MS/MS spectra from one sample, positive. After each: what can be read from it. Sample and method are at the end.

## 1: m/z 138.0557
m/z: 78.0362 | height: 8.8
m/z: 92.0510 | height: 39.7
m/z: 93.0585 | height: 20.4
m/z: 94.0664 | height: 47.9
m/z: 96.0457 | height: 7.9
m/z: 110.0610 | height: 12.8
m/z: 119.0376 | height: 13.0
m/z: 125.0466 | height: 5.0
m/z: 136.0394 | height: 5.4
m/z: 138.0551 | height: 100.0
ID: The ion is C7H8NO2+. Elutes at 18 s.
Peak assignments: 138.0551 C7H8NO2+ precursor; 119.0376 C7H5NO+•; 110.0610 C6H8NO+ loss of CO; 96.0457 C5H6NO+ loss of C2H2O; 94.0664 C6H8N+ loss of CO2; 93.0585 C6H7N+•

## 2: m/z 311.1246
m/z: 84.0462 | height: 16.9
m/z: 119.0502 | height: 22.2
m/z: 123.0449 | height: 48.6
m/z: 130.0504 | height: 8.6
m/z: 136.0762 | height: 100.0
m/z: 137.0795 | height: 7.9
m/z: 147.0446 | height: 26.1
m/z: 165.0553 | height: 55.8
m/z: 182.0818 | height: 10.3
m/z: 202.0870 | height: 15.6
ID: [M+H]+, C14H18N2O6, NC(CCC(=O)NC(Cc1ccc(O)cc1)C(=O)O)C(=O)O, Glutamyltyrosine [level 2]. Elutes at 33 s.
Peak assignments: 202.0870 C12H12NO2+ loss of C2H7NO4; 182.0818 C9H12NO3+ (piece *NC(Cc1ccc(O)cc1)C(=O)O); 165.0553 C9H9O3+ (piece *C(Cc1ccc(O)cc1)C(=O)O); 147.0446 C9H7O2+ loss of C5H12N2O4; 136.0762 C8H10NO+ tyrosine immonium; 130.0504 C5H8NO3+ (piece *C(=O)CCC(N)C(=O)O); 123.0449 C7H7O2+ loss of C7H12N2O4; 119.0502 C8H7O+ loss of C6H12N2O5

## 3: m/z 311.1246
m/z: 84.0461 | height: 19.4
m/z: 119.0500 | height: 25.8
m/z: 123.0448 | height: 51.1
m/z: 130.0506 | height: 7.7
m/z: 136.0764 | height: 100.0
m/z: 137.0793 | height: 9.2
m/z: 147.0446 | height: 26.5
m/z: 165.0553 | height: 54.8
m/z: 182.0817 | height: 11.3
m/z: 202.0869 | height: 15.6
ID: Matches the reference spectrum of Glutamyltyrosine. Formula C14H18N2O6, ion [M+H]+, structure NC(CCC(=O)NC(Cc1ccc(O)cc1)C(=O)O)C(=O)O. Stereochemistry is not determined. Elutes at 35 s.
Peak assignments: 202.0869 C12H12NO2+ loss of C2H7NO4; 182.0817 C9H12NO3+ (piece *NC(Cc1ccc(O)cc1)C(=O)O); 165.0553 C9H9O3+ (piece *C(Cc1ccc(O)cc1)C(=O)O); 147.0446 C9H7O2+ loss of C5H12N2O4; 136.0764 C8H10NO+ tyrosine immonium; 130.0506 C5H8NO3+ (piece *C(=O)CCC(N)C(=O)O); 123.0448 C7H7O2+ loss of C7H12N2O4; 119.0500 C8H7O+ loss of C6H12N2O5

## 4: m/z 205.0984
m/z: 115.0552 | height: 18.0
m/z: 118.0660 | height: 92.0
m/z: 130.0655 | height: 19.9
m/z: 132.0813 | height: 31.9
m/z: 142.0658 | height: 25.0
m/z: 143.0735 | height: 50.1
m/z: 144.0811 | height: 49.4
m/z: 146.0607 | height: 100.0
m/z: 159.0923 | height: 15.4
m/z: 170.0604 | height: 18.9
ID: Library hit: Tryptophan; C11H12N2O2; [M+H]+; NC(Cc1c[nH]c2ccccc12)C(=O)O. Stereochemistry is not determined. Elutes at 55 s.
Peak assignments: 170.0604 C11H8NO+ loss of H2O + NH3; 159.0923 C10H11N2+ tryptophan immonium; 146.0607 C9H8NO+ loss of C2H5NO; 144.0811 C10H10N+ loss of CH3NO2; 143.0735 C10H9N+•; 142.0658 C10H8N+ loss of CH5NO2; 132.0813 C9H10N+ (piece *Cc1c[nH]c2ccccc12); 130.0655 C9H8N+ indolylmethyl (quinolinium); 118.0660 C8H8N+ (piece *c1c[nH]c2ccccc12); 115.0552 C9H7+ loss of C2H6N2O2

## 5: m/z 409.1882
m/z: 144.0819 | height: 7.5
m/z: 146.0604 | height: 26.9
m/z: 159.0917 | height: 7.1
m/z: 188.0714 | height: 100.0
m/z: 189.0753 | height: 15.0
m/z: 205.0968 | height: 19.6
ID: The ion is C22H25N4O4+. Elutes at 58 s.
Chance of each structure for C11H12N2O2 [2M+H]+: 30% Tryptophan, NC(Cc1c[nH]c2ccccc12)C(=O)O; 70% other
Peak assignments: 188.0714 C11H10NO2+; 159.0917 C10H11N2+; 146.0604 C9H8NO+; 144.0819 C10H10N+

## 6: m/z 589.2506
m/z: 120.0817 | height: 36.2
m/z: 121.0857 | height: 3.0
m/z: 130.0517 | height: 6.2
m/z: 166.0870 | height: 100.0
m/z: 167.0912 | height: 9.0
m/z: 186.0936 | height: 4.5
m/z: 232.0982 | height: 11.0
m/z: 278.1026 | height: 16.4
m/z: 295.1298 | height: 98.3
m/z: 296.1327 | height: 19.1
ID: The ion is C28H37N4O10+. Elutes at 94 s.
Peak assignments: 295.1298 C14H19N2O5+; 232.0982 C13H14NO3+; 166.0870 C9H12NO2+; 120.0817 C8H10N+

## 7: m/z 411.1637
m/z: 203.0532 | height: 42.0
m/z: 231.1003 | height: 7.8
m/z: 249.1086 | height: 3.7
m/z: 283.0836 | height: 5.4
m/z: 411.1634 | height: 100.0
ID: C18H28NaO9+; most likely C18H28O9 as [M+Na]+. No structure assigned. Elutes at 183 s.
Chance of each structure for C18H28O9 [M+Na]+: 10% beta-Glucopyranosyl-11-hydroxyjasmonic acid, CC(C=CCC1C(=O)CCC1CC(=O)O)OC1OC(CO)C(O)C(O)C1O; 8% CC=CC(CC1C(=O)CCC1CC(=O)O)OC1OC(CO)C(O)C(O)C1O; 82% other
Peak assignments: 411.1634 C18H28NaO9+ precursor; 283.0836 C13H15O7+ loss of C5H13NaO2; 231.1003 C12H16NaO3+ loss of C6H12O6; 203.0532 C6H12NaO6+

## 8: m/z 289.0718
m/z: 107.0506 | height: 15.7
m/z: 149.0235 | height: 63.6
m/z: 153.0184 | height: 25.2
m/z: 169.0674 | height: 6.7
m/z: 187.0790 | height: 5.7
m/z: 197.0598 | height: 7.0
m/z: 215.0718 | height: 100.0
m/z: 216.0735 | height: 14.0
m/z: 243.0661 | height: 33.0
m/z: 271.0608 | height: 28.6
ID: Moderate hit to Dihydrokaempferol, O=C1c2c(O)cc(O)cc2OC(c2ccc(O)cc2)C1O; C15H12O6 as [M+H]+. The formula is firmer than the structure. The isomer Maesopsin (O=C1c2c(O)cc(O)cc2OC1(O)Cc1ccc(O)cc1) fits about as well. Elutes at 188 s.
Peak assignments: 271.0608 C15H11O5+ loss of H2O; 243.0661 C14H11O4+ loss of CH2O2; 215.0718 C13H11O3+ loss of C2H2O3; 197.0598 C13H9O2+ loss of C2H4O4; 153.0184 C7H5O4+ loss of C8H8O2; 149.0235 C8H5O3+ loss of C7H8O3; 107.0506 C7H7O+ loss of C8H6O5

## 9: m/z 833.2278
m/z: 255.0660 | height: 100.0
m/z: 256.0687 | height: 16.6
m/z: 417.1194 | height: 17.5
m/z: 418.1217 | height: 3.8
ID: The ion is C42H41O18+. Elutes at 211 s.
Chance of each structure for C21H20O9 [2M+H]+: 30% Daidzin, O=c1c(-c2ccc(O)cc2)coc2cc(OC3OC(CO)C(O)C(O)C3O)ccc12; 11% O=c1cc(-c2ccccc2)oc2cc(OC3OC(CO)C(O)C(O)C3O)cc(O)c12; 3% Toringin, O=c1cc(-c2ccccc2)oc2cc(O)cc(OC3OC(CO)C(O)C(O)C3O)c12; 3% O=c1cc(-c2ccc(OC3OC(CO)C(O)C(O)C3O)c(O)c2)oc2ccccc12; 53% other
Peak assignments: 417.1194 C21H21O9+; 255.0660 C15H11O4+

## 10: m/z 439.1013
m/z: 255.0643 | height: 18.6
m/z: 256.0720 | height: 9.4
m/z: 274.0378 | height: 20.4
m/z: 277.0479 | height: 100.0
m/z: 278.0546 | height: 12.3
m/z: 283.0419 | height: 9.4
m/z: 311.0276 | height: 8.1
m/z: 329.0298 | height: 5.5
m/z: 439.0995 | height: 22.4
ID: C21H20NaO9+; most likely C21H20O9 as [M+Na]+. No structure assigned. Elutes at 211 s.
Chance of each structure for C21H20O9 [M+Na]+: 30% Daidzin, O=c1c(-c2ccc(O)cc2)coc2cc(OC3OC(CO)C(O)C(O)C3O)ccc12; 70% other
Peak assignments: 439.0995 C21H20NaO9+ precursor; 277.0479 C15H10NaO4+ loss of C6H10O5; 255.0643 C13H12NaO4+ loss of C8H8O5

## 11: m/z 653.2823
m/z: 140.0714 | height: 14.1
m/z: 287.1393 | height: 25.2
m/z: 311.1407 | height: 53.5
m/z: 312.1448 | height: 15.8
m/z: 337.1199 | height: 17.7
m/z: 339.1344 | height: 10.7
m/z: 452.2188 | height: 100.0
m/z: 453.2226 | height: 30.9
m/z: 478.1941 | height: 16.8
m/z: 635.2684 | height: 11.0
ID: Best formula C38H33FN8O2 as [M+H]+; not identified further. Elutes at 221 s.
Peak assignments: 635.2684 C38H32FN8O+ loss of H2O; 452.2188 C31H29FO2+•; 339.1344 C15H15N8O2+; 337.1199 C20H13N6+; 311.1407 C11H16FN8O2+; 140.0714 C7H10NO2+

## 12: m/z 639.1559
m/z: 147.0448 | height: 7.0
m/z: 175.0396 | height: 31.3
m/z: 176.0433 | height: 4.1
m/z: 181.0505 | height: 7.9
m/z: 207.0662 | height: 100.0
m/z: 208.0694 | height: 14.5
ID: The ion is C28H31O17+. Elutes at 234 s.
Peak assignments: 207.0662 C11H11O4+; 181.0505 C9H9O4+; 175.0396 C10H7O3+; 147.0448 C9H7O2+

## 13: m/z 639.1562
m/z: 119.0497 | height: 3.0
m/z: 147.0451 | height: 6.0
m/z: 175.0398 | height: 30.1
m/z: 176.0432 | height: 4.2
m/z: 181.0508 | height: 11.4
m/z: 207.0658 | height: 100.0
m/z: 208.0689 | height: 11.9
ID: The ion is C28H31O17+. Elutes at 237 s.
Peak assignments: 207.0658 C11H11O4+; 181.0508 C9H9O4+; 175.0398 C10H7O3+; 147.0451 C9H7O2+

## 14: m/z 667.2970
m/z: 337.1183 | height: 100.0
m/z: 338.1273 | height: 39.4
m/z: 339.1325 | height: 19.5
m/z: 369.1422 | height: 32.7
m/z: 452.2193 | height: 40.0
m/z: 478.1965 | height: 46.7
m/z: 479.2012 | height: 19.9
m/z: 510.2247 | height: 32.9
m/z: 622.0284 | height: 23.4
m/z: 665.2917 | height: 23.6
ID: C34H43N4O10+; most likely C34H42N4O10 as [M+H]+. No structure assigned. Elutes at 245 s.
Chance of each structure for C34H42N4O10 [M+H]+: 16% COC(=O)C1C(=O)c2c([nH]c(CC3NC(=O)C(C)=C3CCO)c2C)C1c1[nH]c(CC2NC(=O)C(C(O)CO)=C2C)c(C)c1CCC(=O)O (in silico); 84% other
Peak assignments: 510.2247 C27H32N3O7+ loss of C7H11NO3; 478.1965 C23H30N2O9+•; 452.2193 C25H30N3O5+; 369.1422 C15H21N4O7+; 338.1273 C19H18N2O4+•; 337.1183 C19H17N2O4+

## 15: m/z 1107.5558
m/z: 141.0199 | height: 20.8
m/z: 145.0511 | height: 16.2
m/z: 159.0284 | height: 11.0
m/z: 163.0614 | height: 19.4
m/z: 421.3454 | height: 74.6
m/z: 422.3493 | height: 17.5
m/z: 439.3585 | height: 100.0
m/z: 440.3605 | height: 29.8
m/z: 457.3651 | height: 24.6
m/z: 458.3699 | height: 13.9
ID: C53H86O24, [M+H]+: CC1(C)CC2C3=CCC4C5(C)CCC(OC6OC(C(=O)O)C(O)C(O)C6OC6OC(CO)C(O)C(O)C6O)C(C)(CO)C5CCC4(C)C3(C)CCC2(C)C(OC2OCC(O)C(OC3OC(CO)C(O)C(O)C3O)C2O)C1O or an isomer (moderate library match). Elutes at 267 s.
Peak assignments: 439.3585 C30H47O2+; 163.0614 C6H11O5+; 145.0511 C6H9O4+; 141.0199 C6H5O4+

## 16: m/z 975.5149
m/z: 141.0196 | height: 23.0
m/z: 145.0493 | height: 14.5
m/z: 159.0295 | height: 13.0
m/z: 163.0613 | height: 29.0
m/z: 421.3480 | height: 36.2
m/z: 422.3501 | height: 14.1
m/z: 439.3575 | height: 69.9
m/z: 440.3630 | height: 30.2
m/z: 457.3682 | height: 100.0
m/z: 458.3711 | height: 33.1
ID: C48H79O20+; most likely C48H78O20 as [M+H]+. No structure assigned. Elutes at 273 s.
Peak assignments: 457.3682 C30H49O3+; 439.3575 C30H47O2+; 421.3480 C30H45O+; 163.0613 C6H11O5+; 159.0295 C6H7O5+; 145.0493 C6H9O4+; 141.0196 C6H5O4+

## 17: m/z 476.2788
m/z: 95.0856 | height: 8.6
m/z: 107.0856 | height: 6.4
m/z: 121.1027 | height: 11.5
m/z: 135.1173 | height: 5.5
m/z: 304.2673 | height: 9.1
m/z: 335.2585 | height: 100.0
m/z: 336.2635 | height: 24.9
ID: [M+H]+ of LPE 18:3, C23H42NO7P (rule-based lipid annotation). The chain is known only by its carbons and double bonds. Elutes at 382 s.
Peak assignments: 335.2585 C21H35O3+ loss of C2H8NO4P; 135.1173 C10H15+; 121.1027 C9H13+; 107.0856 C8H11+; 95.0856 C7H11+

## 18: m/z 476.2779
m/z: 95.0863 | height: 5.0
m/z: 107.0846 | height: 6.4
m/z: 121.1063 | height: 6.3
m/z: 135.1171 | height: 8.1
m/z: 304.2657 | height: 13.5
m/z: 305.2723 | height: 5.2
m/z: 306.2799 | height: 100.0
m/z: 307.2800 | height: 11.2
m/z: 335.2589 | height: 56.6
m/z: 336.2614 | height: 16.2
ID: Level 3: LPE 18:3 | C23H42NO7P | [M+H]+. Elutes at 389 s.
Peak assignments: 335.2589 C21H35O3+ loss of C2H8NO4P; 306.2799 C20H36NO+ loss of C3H7O6P; 304.2657 C20H34NO+ loss of C3H9O6P; 135.1171 C10H15+; 95.0863 C7H11+

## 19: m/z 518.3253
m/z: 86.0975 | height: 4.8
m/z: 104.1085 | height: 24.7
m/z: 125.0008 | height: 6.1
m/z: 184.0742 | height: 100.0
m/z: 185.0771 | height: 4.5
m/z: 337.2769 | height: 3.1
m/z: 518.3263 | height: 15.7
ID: Level 3: LPC 18:3 | C26H48NO7P | [M+H]+. Elutes at 392 s.
Peak assignments: 518.3263 C26H49NO7P+ precursor; 184.0742 C5H15NO4P+; 125.0008 C2H6O4P+; 86.0975 C5H12N+

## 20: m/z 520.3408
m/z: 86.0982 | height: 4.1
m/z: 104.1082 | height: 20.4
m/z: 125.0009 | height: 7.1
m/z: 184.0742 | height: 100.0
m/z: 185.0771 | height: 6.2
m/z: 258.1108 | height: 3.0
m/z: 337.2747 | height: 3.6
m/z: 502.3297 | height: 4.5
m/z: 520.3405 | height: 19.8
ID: lysophosphatidylcholine; LPC 18:2; C26H50NO7P; [M+H]+. Double-bond position and branching are not determined. Elutes at 409 s.
Peak assignments: 520.3405 C26H51NO7P+ precursor; 502.3297 C26H49NO6P+ loss of H2O; 184.0742 C5H15NO4P+; 125.0009 C2H6O4P+; 104.1082 C5H14NO+

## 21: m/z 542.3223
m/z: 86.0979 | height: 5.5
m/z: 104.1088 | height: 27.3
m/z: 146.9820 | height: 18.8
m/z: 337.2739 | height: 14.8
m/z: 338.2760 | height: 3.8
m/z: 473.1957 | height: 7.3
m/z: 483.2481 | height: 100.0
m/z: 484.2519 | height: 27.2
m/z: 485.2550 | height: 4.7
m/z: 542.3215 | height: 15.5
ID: C26H50NNaO7P+; most likely C26H50NO7P as [M+Na]+. No structure assigned. Elutes at 411 s.
Peak assignments: 542.3215 C26H50NNaO7P+ precursor; 483.2481 C23H41NaO7P+ loss of C3H9N; 146.9820 C2H5NaO4P+

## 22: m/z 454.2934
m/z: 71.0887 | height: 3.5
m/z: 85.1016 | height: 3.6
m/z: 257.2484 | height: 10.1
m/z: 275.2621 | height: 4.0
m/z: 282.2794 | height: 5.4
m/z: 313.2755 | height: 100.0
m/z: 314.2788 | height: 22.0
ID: lysophosphatidylethanolamine; LPE 16:0; C21H44NO7P; [M+H]+. Branching and the place of the chain on the backbone are not determined. Elutes at 412 s.
Peak assignments: 313.2755 C19H37O3+ loss of C2H8NO4P; 282.2794 C18H36NO+ loss of C3H9O6P; 257.2484 C16H33O2+ loss of C5H12NO5P

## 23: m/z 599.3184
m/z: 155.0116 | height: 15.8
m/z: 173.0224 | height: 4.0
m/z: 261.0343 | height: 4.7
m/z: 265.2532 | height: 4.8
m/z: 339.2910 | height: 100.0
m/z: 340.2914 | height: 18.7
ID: C27H52O12P+; most likely C27H51O12P as [M+H]+. No structure assigned. Likely class: Glycerophospholipids. Elutes at 414 s.
Peak assignments: 339.2910 C21H39O3+; 265.2532 C18H33O+; 173.0224 C3H10O6P+; 155.0116 C3H8O5P+

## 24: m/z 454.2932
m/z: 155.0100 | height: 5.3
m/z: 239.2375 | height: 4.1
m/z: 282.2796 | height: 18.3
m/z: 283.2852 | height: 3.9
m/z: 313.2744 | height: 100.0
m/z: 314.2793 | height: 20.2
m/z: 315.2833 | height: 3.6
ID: LPE 16:0, C21H44NO7P, [M+H]+; lysophosphatidylethanolamine by its class-specific fragments. Elutes at 417 s.
Peak assignments: 313.2744 C19H37O3+ loss of C2H8NO4P; 282.2796 C18H36NO+ loss of C3H9O6P; 239.2375 C16H31O+

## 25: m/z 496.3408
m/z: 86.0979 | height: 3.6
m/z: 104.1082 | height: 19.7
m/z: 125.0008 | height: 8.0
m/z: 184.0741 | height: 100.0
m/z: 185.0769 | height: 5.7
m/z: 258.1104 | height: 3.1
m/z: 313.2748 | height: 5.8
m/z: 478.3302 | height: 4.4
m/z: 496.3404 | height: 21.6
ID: Level 3: LPC 16:0 | C24H50NO7P | [M+H]+. Elutes at 420 s.
Peak assignments: 496.3404 C24H51NO7P+ precursor; 478.3302 C24H49NO6P+ loss of H2O; 313.2748 C19H37O3+ loss of C5H14NO4P; 184.0741 C5H15NO4P+; 125.0008 C2H6O4P+; 104.1082 C5H14NO+

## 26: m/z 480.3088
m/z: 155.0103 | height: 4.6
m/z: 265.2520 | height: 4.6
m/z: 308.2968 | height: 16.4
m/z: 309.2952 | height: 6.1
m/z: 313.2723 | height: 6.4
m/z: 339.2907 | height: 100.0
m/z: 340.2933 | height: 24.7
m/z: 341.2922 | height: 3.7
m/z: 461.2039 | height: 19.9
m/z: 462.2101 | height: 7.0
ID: Lipid: LPE 18:1 (C23H46NO7P, [M+H]+). The chain is known only by its carbons and double bonds. Elutes at 427 s.
Peak assignments: 339.2907 C21H39O3+ loss of C2H8NO4P; 308.2968 C20H38NO+ loss of C3H9O6P; 155.0103 C3H8O5P+

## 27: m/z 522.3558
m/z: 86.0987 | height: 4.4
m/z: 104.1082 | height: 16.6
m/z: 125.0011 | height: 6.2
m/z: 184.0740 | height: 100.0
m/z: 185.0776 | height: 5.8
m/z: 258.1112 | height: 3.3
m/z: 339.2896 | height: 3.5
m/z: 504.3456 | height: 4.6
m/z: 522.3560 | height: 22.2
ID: Lipid: LPC 18:1 (C26H52NO7P, [M+H]+). Elutes at 430 s.
Peak assignments: 522.3560 C26H53NO7P+ precursor; 504.3456 C26H51NO6P+ loss of H2O; 184.0740 C5H15NO4P+; 125.0011 C2H6O4P+; 104.1082 C5H14NO+

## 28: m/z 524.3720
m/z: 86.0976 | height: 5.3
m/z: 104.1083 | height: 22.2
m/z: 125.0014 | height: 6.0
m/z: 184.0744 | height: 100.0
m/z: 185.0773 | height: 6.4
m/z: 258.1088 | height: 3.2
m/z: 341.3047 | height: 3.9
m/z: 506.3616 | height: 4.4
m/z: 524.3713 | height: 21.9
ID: [M+H]+ of LPC 18:0, C26H54NO7P (rule-based lipid annotation). Elutes at 461 s.
Peak assignments: 524.3713 C26H55NO7P+ precursor; 506.3616 C26H53NO6P+ loss of H2O; 184.0744 C5H15NO4P+; 125.0014 C2H6O4P+; 104.1083 C5H14NO+; 86.0976 C5H12N+

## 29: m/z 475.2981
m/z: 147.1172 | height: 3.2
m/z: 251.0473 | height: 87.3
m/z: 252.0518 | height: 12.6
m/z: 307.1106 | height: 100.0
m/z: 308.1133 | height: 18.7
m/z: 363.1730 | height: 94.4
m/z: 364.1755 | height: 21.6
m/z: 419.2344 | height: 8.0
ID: C28H44O4P+; most likely C28H43O4P as [M+H]+. No structure assigned. Likely class: Organic phosphoric acids and derivatives. Elutes at 492 s.
Chance of each structure for C28H43O4P [M+H]+: 30% bis(2,4-ditert-butylphenyl) hydrogen phosphate, CC(C)(C)c1ccc(OP(=O)(O)Oc2ccc(C(C)(C)C)cc2C(C)(C)C)c(C(C)(C)C)c1; 7% bis(2,6-ditert-butylphenyl) hydrogen phosphate, CC(C)(C)c1cccc(C(C)(C)C)c1OP(=O)(O)Oc1c(C(C)(C)C)cccc1C(C)(C)C; 4% CC(C)(C)CC(C)(C)c1ccc(OP(=O)(O)Oc2ccc(C(C)(C)CC(C)(C)C)cc2)cc1; 3% bis(3,5-ditert-butylphenyl) hydrogen phosphate, CC(C)(C)c1cc(OP(=O)(O)Oc2cc(C(C)(C)C)cc(C(C)(C)C)c2)cc(C(C)(C)C)c1; 56% other
Peak assignments: 363.1730 C20H28O4P+ loss of C8H16; 307.1106 C16H20O4P+ loss of C12H24; 251.0473 C12H12O4P+

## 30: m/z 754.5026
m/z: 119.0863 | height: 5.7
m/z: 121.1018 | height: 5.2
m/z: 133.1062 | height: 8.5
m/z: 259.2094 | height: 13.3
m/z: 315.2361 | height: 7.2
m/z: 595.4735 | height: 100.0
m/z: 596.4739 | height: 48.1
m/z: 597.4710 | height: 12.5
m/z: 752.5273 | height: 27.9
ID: The ion is C41H73NO9P+. Likely class: Glycerophospholipids. Elutes at 530 s.
Peak assignments: 121.1018 C9H13+; 119.0863 C9H11+

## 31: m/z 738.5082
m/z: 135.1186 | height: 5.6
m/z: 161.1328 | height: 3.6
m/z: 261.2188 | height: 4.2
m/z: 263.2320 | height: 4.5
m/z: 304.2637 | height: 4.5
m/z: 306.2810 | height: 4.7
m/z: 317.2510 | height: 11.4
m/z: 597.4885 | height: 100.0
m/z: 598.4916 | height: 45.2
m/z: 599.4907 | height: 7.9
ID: PE 36:5, C41H72NO8P, [M+H]+; phosphatidylethanolamine by its class-specific fragments. Sum composition; the individual chains are not resolved. Elutes at 548 s.
Peak assignments: 306.2810 C20H36NO+; 304.2637 C20H34NO+

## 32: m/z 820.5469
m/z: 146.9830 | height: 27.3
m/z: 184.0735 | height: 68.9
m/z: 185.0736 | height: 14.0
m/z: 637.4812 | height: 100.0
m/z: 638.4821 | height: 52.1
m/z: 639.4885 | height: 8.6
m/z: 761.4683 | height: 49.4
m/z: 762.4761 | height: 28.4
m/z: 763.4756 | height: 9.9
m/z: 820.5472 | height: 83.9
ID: C44H80NNaO9P+; most likely C44H80NO9P as [M+Na]+. No structure assigned. Elutes at 557 s.
Peak assignments: 820.5472 C44H80NNaO9P+ precursor; 146.9830 C2H5NaO4P+

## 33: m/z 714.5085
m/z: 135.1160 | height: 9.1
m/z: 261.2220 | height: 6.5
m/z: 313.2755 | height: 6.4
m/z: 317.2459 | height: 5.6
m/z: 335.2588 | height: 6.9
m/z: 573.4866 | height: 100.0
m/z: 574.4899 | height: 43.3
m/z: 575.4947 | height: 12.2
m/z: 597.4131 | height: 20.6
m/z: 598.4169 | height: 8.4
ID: [M+H]+ of PE 34:3, C39H72NO8P (rule-based lipid annotation). Elutes at 566 s.
Peak assignments: 335.2588 C21H35O3+; 313.2755 C19H37O3+; 261.2220 C18H29O+

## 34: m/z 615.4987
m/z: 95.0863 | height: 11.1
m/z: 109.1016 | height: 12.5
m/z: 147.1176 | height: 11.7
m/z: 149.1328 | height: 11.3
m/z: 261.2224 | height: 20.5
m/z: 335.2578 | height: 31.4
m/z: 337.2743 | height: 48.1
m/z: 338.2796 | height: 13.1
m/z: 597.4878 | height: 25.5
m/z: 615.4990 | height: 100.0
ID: Best ion formula, uncertain: C39H67O5+. Elutes at 593 s.
Peak assignments: 615.4990 C39H67O5+ precursor; 597.4878 C39H65O4+ loss of H2O; 337.2743 C21H37O3+; 261.2224 C18H29O+; 149.1328 C11H17+; 147.1176 C11H15+; 109.1016 C8H13+; 95.0863 C7H11+

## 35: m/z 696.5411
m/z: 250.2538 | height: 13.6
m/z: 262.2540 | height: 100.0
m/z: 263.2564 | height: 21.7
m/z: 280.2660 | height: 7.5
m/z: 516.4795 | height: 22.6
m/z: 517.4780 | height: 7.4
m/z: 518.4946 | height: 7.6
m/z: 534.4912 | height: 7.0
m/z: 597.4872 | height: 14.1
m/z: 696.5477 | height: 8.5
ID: C40H74NO8+; most likely C40H73NO8 as [M+H]+. No structure assigned. Likely class: Sphingolipids. Elutes at 595 s.
Peak assignments: 696.5477 C40H74NO8+ precursor; 534.4912 C34H64NO3+ loss of C6H10O5; 518.4946 C34H64NO2+ loss of C6H10O6; 517.4780 C38H61+ loss of C2H13NO8; 516.4795 C34H62NO2+ loss of C6H12O6; 280.2660 C18H34NO+; 262.2540 C18H32N+; 250.2538 C17H32N+

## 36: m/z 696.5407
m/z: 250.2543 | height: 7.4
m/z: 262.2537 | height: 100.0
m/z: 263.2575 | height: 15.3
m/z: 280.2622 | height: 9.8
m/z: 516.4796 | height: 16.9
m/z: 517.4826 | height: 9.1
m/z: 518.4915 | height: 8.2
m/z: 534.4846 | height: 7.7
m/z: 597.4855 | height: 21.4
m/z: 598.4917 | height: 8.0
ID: C40H74NO8+; most likely C40H73NO8 as [M+H]+. No structure assigned. Elutes at 597 s.
Peak assignments: 517.4826 C31H65O5+ loss of C9H9NO3; 516.4796 C34H62NO2+ loss of C6H12O6; 262.2537 C18H32N+; 250.2543 C17H32N+

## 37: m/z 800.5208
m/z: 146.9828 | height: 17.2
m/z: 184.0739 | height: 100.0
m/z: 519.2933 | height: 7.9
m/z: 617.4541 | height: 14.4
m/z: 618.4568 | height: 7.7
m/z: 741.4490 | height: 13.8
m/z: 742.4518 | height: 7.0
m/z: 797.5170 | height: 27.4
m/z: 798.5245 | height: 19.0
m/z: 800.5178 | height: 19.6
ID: The ion is C44H76NNaO8P+. Likely class: Glycerophospholipids. Elutes at 607 s.
Peak assignments: 800.5178 C44H76NNaO8P+ precursor; 741.4490 C41H67NaO8P+ loss of C3H9N; 146.9828 C2H5NaO4P+

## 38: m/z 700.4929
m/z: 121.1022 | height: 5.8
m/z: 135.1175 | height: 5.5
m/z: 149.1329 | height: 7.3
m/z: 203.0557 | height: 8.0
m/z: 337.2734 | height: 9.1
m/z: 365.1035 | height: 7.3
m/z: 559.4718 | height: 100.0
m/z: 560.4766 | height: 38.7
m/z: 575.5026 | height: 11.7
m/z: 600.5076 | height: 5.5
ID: PE 33:3, C38H70NO8P, [M+H]+; phosphatidylethanolamine by its class-specific fragments. Only the total of carbons and double bonds is known. Elutes at 621 s.
Peak assignments: 149.1329 C11H17+; 135.1175 C10H15+; 121.1022 C9H13+

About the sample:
Source given for the study: food metagenome
MS platform: maXis
Material: beverage
Extract: ethanol-water (9:1)
Method: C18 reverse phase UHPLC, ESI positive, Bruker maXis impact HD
Setting: liquid
Food category: beverage_nonalcoholic
Project: GFOP - Food - Beverage - Data set 1
Keywords: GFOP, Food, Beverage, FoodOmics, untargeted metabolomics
